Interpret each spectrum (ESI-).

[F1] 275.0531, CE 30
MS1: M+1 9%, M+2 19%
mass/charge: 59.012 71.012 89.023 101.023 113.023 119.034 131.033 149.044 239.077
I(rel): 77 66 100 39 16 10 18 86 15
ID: Ion formula probably C8H16ClO8-. Eluted at 494 s.
Ranked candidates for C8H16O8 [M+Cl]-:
  OCC(O)C(O)C1OC(O)(CO)C(O)C1O 0.30
  OCC(O)C1OC(O)C(O)(CO)C(O)C1O 0.04
  glycero-galacto-Octulose, OCC(O)C1OC(O)(CO)C(O)C(O)C1O 0.03
  other 0.63
Peaks:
  m/z 239.077 C8H15O8- (loss of HCl)
  m/z 149.044 C5H9O5-
  m/z 131.033 C5H7O4-
  m/z 119.034 C4H7O4-
  m/z 113.023 C5H5O3-
  m/z 101.023 C4H5O3-
  m/z 89.023 C3H5O3-
  m/z 71.012 C3H3O2-
  m/z 59.012 C2H3O2-

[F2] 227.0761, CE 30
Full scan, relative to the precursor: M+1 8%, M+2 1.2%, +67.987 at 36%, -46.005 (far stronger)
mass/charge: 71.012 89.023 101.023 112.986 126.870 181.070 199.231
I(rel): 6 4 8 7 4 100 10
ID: Ion formula C7H15O8-; adduct and structure open. Eluted at 481 s.
Peaks:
  m/z 181.070 C6H13O6- (loss of CH2O2)
  m/z 112.986 C4HO4-
  m/z 101.023 C4H5O3-
  m/z 89.023 C3H5O3-
  m/z 71.012 C3H3O2-

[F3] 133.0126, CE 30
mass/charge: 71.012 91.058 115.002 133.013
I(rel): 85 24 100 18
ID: Ion formula C4H5O5-; adduct and structure open. Eluted at 493 s.
Peaks:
  m/z 133.013 precursor
  m/z 115.002 C4H3O4- (loss of H2O)
  m/z 71.012 C3H3O2- (loss of CH2O3)

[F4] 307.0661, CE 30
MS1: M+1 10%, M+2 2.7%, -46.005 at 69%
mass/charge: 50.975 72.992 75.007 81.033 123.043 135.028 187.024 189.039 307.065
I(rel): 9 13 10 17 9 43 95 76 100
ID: Ion formula C11H15O10-; adduct and structure open. This ion alone may not settle the call. Eluted at 503 s.
Peaks:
  m/z 307.065 precursor
  m/z 189.039 C7H9O6-
  m/z 187.024 C7H7O6-
  m/z 135.028 C4H7O5-
  m/z 123.043 C7H7O2-
  m/z 81.033 C5H5O-
  m/z 75.007 C2H3O3-
  m/z 72.992 C2HO3-

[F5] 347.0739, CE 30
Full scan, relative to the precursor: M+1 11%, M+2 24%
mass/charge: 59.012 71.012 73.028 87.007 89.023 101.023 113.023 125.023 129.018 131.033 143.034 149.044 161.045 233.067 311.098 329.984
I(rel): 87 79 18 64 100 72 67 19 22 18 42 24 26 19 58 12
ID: Ion formula probably C11H20ClO10-. Eluted at 499 s.
Ranked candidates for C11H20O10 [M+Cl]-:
  Arabino-galactose, OCC1OC(O)C(O)C(OC2OCC(O)C(O)C2O)C1O 0.04
  Vicianose, OC1COC(OCC2OC(O)C(O)C(O)C2O)C(O)C1O 0.04
  beta-Gal-(1->3)-Ara, OCC1OC(OC2C(O)COC(O)C2O)C(O)C(O)C1O 0.03
  other 0.89
Peaks:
  m/z 311.098 C11H19O10- (loss of HCl)
  m/z 161.045 C6H9O5-
  m/z 149.044 C5H9O5-
  m/z 143.034 C6H7O4-
  m/z 131.033 C5H7O4-
  m/z 129.018 C5H5O4-
  m/z 125.023 C6H5O3-
  m/z 113.023 C5H5O3-
  m/z 101.023 C4H5O3-
  m/z 89.023 C3H5O3-
  m/z 87.007 C3H3O3-
  m/z 73.028 C3H5O2-
  m/z 71.012 C3H3O2-
  m/z 59.012 C2H3O2-

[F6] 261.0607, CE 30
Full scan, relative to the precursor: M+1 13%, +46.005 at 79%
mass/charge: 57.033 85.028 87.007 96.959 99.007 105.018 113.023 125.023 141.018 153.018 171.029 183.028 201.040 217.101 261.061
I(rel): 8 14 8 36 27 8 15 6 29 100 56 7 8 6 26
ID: Likely formula C10H14O8 ([M-H]-, ion C10H13O8-). Eluted at 491 s.
Peaks:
  m/z 261.061 precursor
  m/z 201.040 C8H9O6- (loss of C2H4O2)
  m/z 183.028 C8H7O5- (loss of C2H6O3)
  m/z 171.029 C7H7O5- (loss of C3H6O3)
  m/z 153.018 C7H5O4-
  m/z 141.018 C6H5O4-
  m/z 125.023 C6H5O3-
  m/z 113.023 C5H5O3-
  m/z 105.018 C3H5O4-
  m/z 99.007 C4H3O3-
  m/z 87.007 C3H3O3-
  m/z 85.028 C4H5O2-
  m/z 57.033 C3H5O-

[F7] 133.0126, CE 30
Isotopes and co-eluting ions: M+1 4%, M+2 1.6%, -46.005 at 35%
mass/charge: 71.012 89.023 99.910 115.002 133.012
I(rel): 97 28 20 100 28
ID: Ion formula C4H5O5-; adduct and structure open. Eluted at 505 s.
Peaks:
  m/z 133.012 precursor
  m/z 115.002 C4H3O4- (loss of H2O)
  m/z 89.023 C3H5O3- (loss of CO2)
  m/z 71.012 C3H3O2- (loss of CH2O3)

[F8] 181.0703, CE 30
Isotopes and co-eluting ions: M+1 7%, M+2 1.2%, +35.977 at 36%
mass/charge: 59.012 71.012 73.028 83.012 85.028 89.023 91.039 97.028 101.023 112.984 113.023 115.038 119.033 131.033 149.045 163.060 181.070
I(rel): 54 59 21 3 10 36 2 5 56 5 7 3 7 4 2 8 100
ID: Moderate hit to Mannitol, OCC(O)C(O)C(O)C(O)CO; C6H14O6 as [M-H]-. The formula is firmer than the structure. Co-elutes with F2, which gives this ion as a fragment: possibly formed in the source. Eluted at 483 s.
Peaks:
  m/z 181.070 precursor
  m/z 163.060 C6H11O5- (loss of H2O)
  m/z 149.045 C5H9O5- (loss of CH4O)
  m/z 131.033 C5H7O4- (loss of CH6O2)
  m/z 119.033 C4H7O4- (loss of C2H6O2)
  m/z 115.038 C5H7O3- (loss of CH6O3)
  m/z 113.023 C5H5O3- (loss of CH8O3)
  m/z 101.023 C4H5O3- (loss of C2H8O3)
  m/z 97.028 C5H5O2- (loss of CH8O4)
  m/z 89.023 C3H5O3- (loss of C3H8O3)
  m/z 85.028 C4H5O2- (loss of C2H8O4)
  m/z 83.012 C4H3O2- (loss of C2H10O4)
  m/z 73.028 C3H5O2-
  m/z 71.012 C3H3O2-
  m/z 59.012 C2H3O2-

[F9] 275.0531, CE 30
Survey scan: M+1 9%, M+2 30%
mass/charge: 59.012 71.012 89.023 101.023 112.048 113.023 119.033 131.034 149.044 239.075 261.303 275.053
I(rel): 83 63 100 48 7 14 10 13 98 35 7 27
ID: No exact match. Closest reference: Perseitol, OCC(O)C(O)C(O)C(O)C(O)CO ([M+Cl]- 247.0590), shifted by +27.9949 (+CO). That gives C8H16O8 ([M+Cl]-). The link is tentative. Eluted at 498 s.
Peaks:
  m/z 275.053 precursor
  m/z 239.075 C8H15O8- (loss of HCl)
  m/z 149.044 C5H9O5-
  m/z 131.034 C5H7O4-
  m/z 119.033 C4H7O4-
  m/z 113.023 C5H5O3-
  m/z 101.023 C4H5O3-
  m/z 89.023 C3H5O3-
  m/z 71.012 C3H3O2-
  m/z 59.012 C2H3O2-

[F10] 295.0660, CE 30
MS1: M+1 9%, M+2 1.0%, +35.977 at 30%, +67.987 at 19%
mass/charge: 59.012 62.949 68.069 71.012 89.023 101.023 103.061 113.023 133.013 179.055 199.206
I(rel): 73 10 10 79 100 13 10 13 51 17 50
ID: Likely formula C10H16O10 ([M-H]-, ion C10H15O10-). Eluted at 490 s.
Ranked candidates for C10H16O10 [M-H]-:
  Malic acid-1-O-glucopyranoside, O=C(O)CC(OC1OC(CO)C(O)C(O)C1O)C(=O)O 0.11
  O=C(O)CC(O)C(=O)OCC1(O)OC(CO)C(O)C1O (in silico) 0.07
  O=C(O)CC(O)C(=O)OCC1OC(O)C(O)C(O)C1O 0.07
  O=CC(OC(=O)C(O)CC(=O)O)C(O)C(O)C(O)CO 0.05
  other 0.70
Peaks:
  m/z 179.055 C6H11O6-
  m/z 133.013 C4H5O5-
  m/z 113.023 C5H5O3-
  m/z 101.023 C4H5O3-
  m/z 89.023 C3H5O3-
  m/z 71.012 C3H3O2-
  m/z 59.012 C2H3O2-

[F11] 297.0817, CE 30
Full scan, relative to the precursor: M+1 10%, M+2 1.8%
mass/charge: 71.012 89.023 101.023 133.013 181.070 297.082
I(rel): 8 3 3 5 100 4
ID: Likely formula C10H18O10 ([M-H]-, ion C10H17O10-). Eluted at 502 s.
Ranked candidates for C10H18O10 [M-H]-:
  O=C(O)CC(OCC(O)C(O)C(O)C(O)CO)C(=O)O 0.25
  O=C(O)CC(O)C(=O)OCC(O)C(O)C(O)C(O)CO 0.22
  O=C(CC(O)C(=O)O)OCC(O)C(O)C(O)C(O)CO 0.11
  other 0.42
Peaks:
  m/z 297.082 precursor
  m/z 181.070 C6H13O6-
  m/z 133.013 C4H5O5-
  m/z 71.012 C3H3O2-

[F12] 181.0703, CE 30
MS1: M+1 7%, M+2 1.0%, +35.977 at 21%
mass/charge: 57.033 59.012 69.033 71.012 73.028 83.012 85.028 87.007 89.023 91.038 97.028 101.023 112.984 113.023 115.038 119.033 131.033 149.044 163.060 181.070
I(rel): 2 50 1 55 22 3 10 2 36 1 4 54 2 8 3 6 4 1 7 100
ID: Level 3: C6H14O6 | [M-H]- | Mannitol or isomer | OCC(O)C(O)C(O)C(O)CO. Eluted at 493 s.
Peaks:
  m/z 181.070 precursor
  m/z 163.060 C6H11O5- (loss of H2O)
  m/z 149.044 C5H9O5- (loss of CH4O)
  m/z 131.033 C5H7O4- (loss of CH6O2)
  m/z 119.033 C4H7O4- (loss of C2H6O2)
  m/z 115.038 C5H7O3- (loss of CH6O3)
  m/z 113.023 C5H5O3- (loss of CH8O3)
  m/z 101.023 C4H5O3- (loss of C2H8O3)
  m/z 97.028 C5H5O2- (loss of CH8O4)
  m/z 89.023 C3H5O3- (loss of C3H8O3)
  m/z 87.007 C3H3O3- (loss of C3H10O3)
  m/z 85.028 C4H5O2- (loss of C2H8O4)
  m/z 83.012 C4H3O2- (loss of C2H10O4)
  m/z 73.028 C3H5O2-
  m/z 71.012 C3H3O2-
  m/z 69.033 C4H5O-
  m/z 59.012 C2H3O2-
  m/z 57.033 C3H5O-

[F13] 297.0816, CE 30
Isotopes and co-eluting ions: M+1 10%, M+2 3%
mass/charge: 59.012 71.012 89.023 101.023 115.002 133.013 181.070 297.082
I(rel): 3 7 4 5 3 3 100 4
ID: Likely formula C10H18O10 ([M-H]-, ion C10H17O10-). Eluted at 499 s.
Ranked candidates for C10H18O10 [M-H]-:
  O=C(O)CC(OCC(O)C(O)C(O)C(O)CO)C(=O)O 0.25
  O=C(O)CC(O)C(=O)OCC(O)C(O)C(O)C(O)CO 0.22
  O=C(CC(O)C(=O)O)OCC(O)C(O)C(O)C(O)CO 0.11
  other 0.42
Peaks:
  m/z 297.082 precursor
  m/z 181.070 C6H13O6-
  m/z 101.023 C4H5O3-
  m/z 71.012 C3H3O2-

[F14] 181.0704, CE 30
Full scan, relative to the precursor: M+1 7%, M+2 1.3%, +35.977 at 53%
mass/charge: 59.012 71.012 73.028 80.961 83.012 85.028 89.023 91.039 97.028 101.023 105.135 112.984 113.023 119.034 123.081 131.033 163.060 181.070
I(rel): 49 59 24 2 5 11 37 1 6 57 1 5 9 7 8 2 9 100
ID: Formula C6H14O6, ion [M-H]-. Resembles Mannitol (OCC(O)C(O)C(O)C(O)CO) but not peak for peak; possibly an isomer. May be an in-source fragment of F11. Eluted at 502 s.
Peaks:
  m/z 181.070 precursor
  m/z 163.060 C6H11O5- (loss of H2O)
  m/z 131.033 C5H7O4- (loss of CH6O2)
  m/z 119.034 C4H7O4- (loss of C2H6O2)
  m/z 113.023 C5H5O3- (loss of CH8O3)
  m/z 101.023 C4H5O3- (loss of C2H8O3)
  m/z 97.028 C5H5O2- (loss of CH8O4)
  m/z 89.023 C3H5O3- (loss of C3H8O3)
  m/z 85.028 C4H5O2- (loss of C2H8O4)
  m/z 83.012 C4H3O2- (loss of C2H10O4)
  m/z 73.028 C3H5O2-
  m/z 71.012 C3H3O2-
  m/z 59.012 C2H3O2-

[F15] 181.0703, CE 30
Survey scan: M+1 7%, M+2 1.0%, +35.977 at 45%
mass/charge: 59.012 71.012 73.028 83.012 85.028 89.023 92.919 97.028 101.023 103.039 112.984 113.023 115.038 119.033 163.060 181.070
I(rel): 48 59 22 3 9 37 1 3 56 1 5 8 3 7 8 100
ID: Tentative: Mannitol (C6H14O6, [M-H]-), OCC(O)C(O)C(O)C(O)CO, or a close isomer. Eluted at 489 s.
Peaks:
  m/z 181.070 precursor
  m/z 163.060 C6H11O5- (loss of H2O)
  m/z 119.033 C4H7O4- (loss of C2H6O2)
  m/z 115.038 C5H7O3- (loss of CH6O3)
  m/z 113.023 C5H5O3- (loss of CH8O3)
  m/z 101.023 C4H5O3- (loss of C2H8O3)
  m/z 97.028 C5H5O2- (loss of CH8O4)
  m/z 89.023 C3H5O3- (loss of C3H8O3)
  m/z 85.028 C4H5O2- (loss of C2H8O4)
  m/z 83.012 C4H3O2- (loss of C2H10O4)
  m/z 73.028 C3H5O2-
  m/z 71.012 C3H3O2-
  m/z 59.012 C2H3O2-

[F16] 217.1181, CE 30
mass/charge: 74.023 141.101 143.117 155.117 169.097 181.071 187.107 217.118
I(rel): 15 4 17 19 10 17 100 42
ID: Likely formula C9H18N2O4 ([M-H]-, ion C9H17N2O4-). Eluted at 488 s.
Ranked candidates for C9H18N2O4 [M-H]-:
  Leu-Ser, CC(C)CC(N)C(=O)NC(CO)C(=O)O 0.16
  isoleucylserine, CCC(C)C(N)C(=O)NC(CO)C(=O)O 0.11
  other 0.73
Peaks:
  m/z 217.118 precursor
  m/z 187.107 C8H15N2O3- (loss of CH2O)
  m/z 169.097 C8H13N2O2- (loss of CH4O2)
  m/z 155.117 C8H15N2O- (loss of CH2O3)
  m/z 143.117 C7H15N2O- (loss of C2H2O3)
  m/z 74.023 C2H4NO2-

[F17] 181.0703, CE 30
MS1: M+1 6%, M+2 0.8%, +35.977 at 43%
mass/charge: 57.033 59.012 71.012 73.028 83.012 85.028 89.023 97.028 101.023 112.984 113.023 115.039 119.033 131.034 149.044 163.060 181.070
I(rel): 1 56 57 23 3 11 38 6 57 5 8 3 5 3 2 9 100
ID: C6H14O6, [M-H]-: Mannitol or an isomer (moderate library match). OCC(O)C(O)C(O)C(O)CO Possibly an in-source product of F13. Eluted at 496 s.
Peaks:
  m/z 181.070 precursor
  m/z 163.060 C6H11O5- (loss of H2O)
  m/z 149.044 C5H9O5- (loss of CH4O)
  m/z 131.034 C5H7O4- (loss of CH6O2)
  m/z 119.033 C4H7O4- (loss of C2H6O2)
  m/z 115.039 C5H7O3- (loss of CH6O3)
  m/z 113.023 C5H5O3- (loss of CH8O3)
  m/z 101.023 C4H5O3- (loss of C2H8O3)
  m/z 97.028 C5H5O2- (loss of CH8O4)
  m/z 89.023 C3H5O3- (loss of C3H8O3)
  m/z 85.028 C4H5O2- (loss of C2H8O4)
  m/z 83.012 C4H3O2- (loss of C2H10O4)
  m/z 73.028 C3H5O2-
  m/z 71.012 C3H3O2-
  m/z 59.012 C2H3O2-
  m/z 57.033 C3H5O-

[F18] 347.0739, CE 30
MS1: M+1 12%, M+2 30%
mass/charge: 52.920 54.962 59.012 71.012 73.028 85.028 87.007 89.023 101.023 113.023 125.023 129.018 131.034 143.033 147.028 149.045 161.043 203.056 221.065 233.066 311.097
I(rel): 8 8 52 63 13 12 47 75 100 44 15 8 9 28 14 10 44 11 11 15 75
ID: Ion formula probably C11H20ClO10-. Eluted at 503 s.
Ranked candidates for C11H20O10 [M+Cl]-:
  Arabino-galactose, OCC1OC(O)C(O)C(OC2OCC(O)C(O)C2O)C1O 0.04
  Vicianose, OC1COC(OCC2OC(O)C(O)C(O)C2O)C(O)C1O 0.04
  beta-Gal-(1->3)-Ara, OCC1OC(OC2C(O)COC(O)C2O)C(O)C(O)C1O 0.03
  other 0.89
Peaks:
  m/z 311.097 C11H19O10- (loss of HCl)
  m/z 233.066 C9H13O7-
  m/z 221.065 C8H13O7-
  m/z 203.056 C8H11O6-
  m/z 161.043 C6H9O5-
  m/z 149.045 C5H9O5-
  m/z 147.028 C5H7O5-
  m/z 143.033 C6H7O4-
  m/z 131.034 C5H7O4-
  m/z 129.018 C5H5O4-
  m/z 125.023 C6H5O3-
  m/z 113.023 C5H5O3-
  m/z 101.023 C4H5O3-
  m/z 89.023 C3H5O3-
  m/z 87.007 C3H3O3-
  m/z 85.028 C4H5O2-
  m/z 73.028 C3H5O2-
  m/z 71.012 C3H3O2-
  m/z 59.012 C2H3O2-

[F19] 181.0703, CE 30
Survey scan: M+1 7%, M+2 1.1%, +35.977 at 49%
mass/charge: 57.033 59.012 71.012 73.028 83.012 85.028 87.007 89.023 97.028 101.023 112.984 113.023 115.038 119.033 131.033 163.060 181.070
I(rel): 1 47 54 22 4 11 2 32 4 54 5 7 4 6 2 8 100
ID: Formula C6H14O6, ion [M-H]-. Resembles Mannitol (OCC(O)C(O)C(O)C(O)CO) but not peak for peak; possibly an isomer. Eluted at 486 s.
Peaks:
  m/z 181.070 precursor
  m/z 163.060 C6H11O5- (loss of H2O)
  m/z 131.033 C5H7O4- (loss of CH6O2)
  m/z 119.033 C4H7O4- (loss of C2H6O2)
  m/z 115.038 C5H7O3- (loss of CH6O3)
  m/z 113.023 C5H5O3- (loss of CH8O3)
  m/z 101.023 C4H5O3- (loss of C2H8O3)
  m/z 97.028 C5H5O2- (loss of CH8O4)
  m/z 89.023 C3H5O3- (loss of C3H8O3)
  m/z 87.007 C3H3O3- (loss of C3H10O3)
  m/z 85.028 C4H5O2- (loss of C2H8O4)
  m/z 83.012 C4H3O2- (loss of C2H10O4)
  m/z 73.028 C3H5O2-
  m/z 71.012 C3H3O2-
  m/z 59.012 C2H3O2-
  m/z 57.033 C3H5O-

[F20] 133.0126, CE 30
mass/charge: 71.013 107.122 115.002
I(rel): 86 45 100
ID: Ion formula C4H5O5-; adduct and structure open. Eluted at 501 s.
Peaks:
  m/z 115.002 C4H3O4- (loss of H2O)
  m/z 71.013 C3H3O2- (loss of CH2O3)

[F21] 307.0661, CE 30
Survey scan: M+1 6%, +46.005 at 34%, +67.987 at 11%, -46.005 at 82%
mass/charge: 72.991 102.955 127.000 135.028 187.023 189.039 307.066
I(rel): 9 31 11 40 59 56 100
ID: Ion formula C11H15O10-; adduct and structure open. This ion alone may not settle the call. Eluted at 499 s.
Peaks:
  m/z 307.066 precursor
  m/z 189.039 C7H9O6-
  m/z 187.023 C7H7O6-
  m/z 135.028 C4H7O5-
  m/z 72.991 C2HO3-

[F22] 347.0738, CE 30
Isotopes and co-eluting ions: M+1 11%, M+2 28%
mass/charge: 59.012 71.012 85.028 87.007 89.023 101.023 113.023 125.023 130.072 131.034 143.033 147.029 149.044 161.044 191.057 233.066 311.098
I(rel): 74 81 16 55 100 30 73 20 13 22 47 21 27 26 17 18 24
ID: Level 3: related to the [M+Cl]- ion of Palatinose, OCC1OC(OCC2OC(O)(CO)C(O)C2O)C(O)C(O)C1O, with -CH2O (-30.0106 Da). Formula C11H20O10, [M+Cl]-. The formula is firmer than the structure. Eluted at 492 s.
Peaks:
  m/z 311.098 C11H19O10- (loss of HCl)
  m/z 161.044 C6H9O5-
  m/z 149.044 C5H9O5-
  m/z 143.033 C6H7O4-
  m/z 131.034 C5H7O4-
  m/z 113.023 C5H5O3-
  m/z 101.023 C4H5O3-
  m/z 89.023 C3H5O3-
  m/z 87.007 C3H3O3-
  m/z 85.028 C4H5O2-
  m/z 71.012 C3H3O2-
  m/z 59.012 C2H3O2-

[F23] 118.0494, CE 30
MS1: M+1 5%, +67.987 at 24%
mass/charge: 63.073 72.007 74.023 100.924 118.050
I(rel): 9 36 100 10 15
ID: threonine, CC(O)C(N)C(=O)O; C4H9NO3, [M-H]-. No standard was run. Eluted at 502 s.
Ranked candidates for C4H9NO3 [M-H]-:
  threonine, CC(O)C(N)C(=O)O 0.93
  other 0.07
Peaks:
  m/z 118.050 precursor
  m/z 74.023 C2H4NO2- glycinate
  m/z 72.007 C2H2NO2- (loss of C2H6O)

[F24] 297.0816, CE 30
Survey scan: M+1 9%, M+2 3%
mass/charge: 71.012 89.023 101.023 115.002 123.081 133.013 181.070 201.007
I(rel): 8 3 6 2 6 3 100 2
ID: Likely formula C10H18O10 ([M-H]-, ion C10H17O10-). Eluted at 507 s.
Ranked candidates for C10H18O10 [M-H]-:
  O=C(O)CC(OCC(O)C(O)C(O)C(O)CO)C(=O)O 0.25
  O=C(O)CC(O)C(=O)OCC(O)C(O)C(O)C(O)CO 0.22
  O=C(CC(O)C(=O)O)OCC(O)C(O)C(O)C(O)CO 0.11
  other 0.42
Peaks:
  m/z 181.070 C6H13O6-
  m/z 123.081 C8H11O-
  m/z 101.023 C4H5O3-
  m/z 71.012 C3H3O2-

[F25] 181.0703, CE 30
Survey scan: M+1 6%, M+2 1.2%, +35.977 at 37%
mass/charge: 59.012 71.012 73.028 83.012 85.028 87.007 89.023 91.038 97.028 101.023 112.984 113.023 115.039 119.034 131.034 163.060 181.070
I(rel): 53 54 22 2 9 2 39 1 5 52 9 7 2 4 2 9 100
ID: C6H14O6, [M-H]-: Mannitol or an isomer (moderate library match). OCC(O)C(O)C(O)C(O)CO. Eluted at 499 s.
Peaks:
  m/z 181.070 precursor
  m/z 163.060 C6H11O5- (loss of H2O)
  m/z 131.034 C5H7O4- (loss of CH6O2)
  m/z 119.034 C4H7O4- (loss of C2H6O2)
  m/z 115.039 C5H7O3- (loss of CH6O3)
  m/z 113.023 C5H5O3- (loss of CH8O3)
  m/z 101.023 C4H5O3- (loss of C2H8O3)
  m/z 97.028 C5H5O2- (loss of CH8O4)
  m/z 89.023 C3H5O3- (loss of C3H8O3)
  m/z 87.007 C3H3O3- (loss of C3H10O3)
  m/z 85.028 C4H5O2- (loss of C2H8O4)
  m/z 83.012 C4H3O2- (loss of C2H10O4)
  m/z 73.028 C3H5O2-
  m/z 71.012 C3H3O2-
  m/z 59.012 C2H3O2-

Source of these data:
Sample origin: Homo sapiens
Instrument: Thermo Q Exactive Plus Orbitrap
Method: HILIC, negative mode
Time: time point 6
Material: jejunum lumen supernatant
This injection: factor: Time point 6
Dataset: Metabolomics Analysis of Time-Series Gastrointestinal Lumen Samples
